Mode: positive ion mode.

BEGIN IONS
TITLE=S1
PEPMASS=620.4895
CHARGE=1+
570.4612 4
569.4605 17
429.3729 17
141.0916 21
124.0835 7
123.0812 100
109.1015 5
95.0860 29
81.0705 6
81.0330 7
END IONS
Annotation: Likely formula C37H62O6 ([M+NH4]+, ion C37H66NO6+). Confidence 0.94. It comes off at 16.9 min.
Peak assignments: 81.0330 C5H5O+; 81.0705 C6H9+; 95.0860 C7H11+; 109.1015 C8H13+; 123.0812 C8H11O+; 141.0916 C8H13O2+; 429.3729 C29H49O2+

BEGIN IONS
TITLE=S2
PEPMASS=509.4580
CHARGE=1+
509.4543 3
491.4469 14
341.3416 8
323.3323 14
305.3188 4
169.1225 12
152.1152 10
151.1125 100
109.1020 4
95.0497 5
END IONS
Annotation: Best ion formula, uncertain: C32H61O4+. Confidence 0.63. It comes off at 16.9 min.
Peak assignments: 95.0497 C6H7O+; 151.1125 C10H15O+; 169.1225 C10H17O2+; 323.3323 C22H43O+; 341.3416 C22H45O2+; 491.4469 C32H59O3+; 509.4543 precursor

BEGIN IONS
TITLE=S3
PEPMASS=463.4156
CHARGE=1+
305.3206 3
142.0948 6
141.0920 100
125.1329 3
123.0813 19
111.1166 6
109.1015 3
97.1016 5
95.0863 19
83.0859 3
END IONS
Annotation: Best ion formula, uncertain: C30H55O3+. Confidence 0.68. It comes off at 17.0 min.
Peak assignments: 95.0863 C7H11+; 97.1016 C7H13+; 111.1166 C8H15+; 123.0813 C8H11O+; 141.0920 C8H13O2+

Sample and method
Source given for the study: eudicotyledons
Acquired on: Maxis II q-TOF
Study design: Untargeted LC-MS/MS profiling of various Euphorbia species and plant parts (stems, trunks, pools) with QC and solvent blank runs. The design compares species, with no intervention.
Preparation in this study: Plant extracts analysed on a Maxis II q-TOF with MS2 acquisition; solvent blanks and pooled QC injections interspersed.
Title: Various plant parts
Keywords: Euphorbia, LC-MS
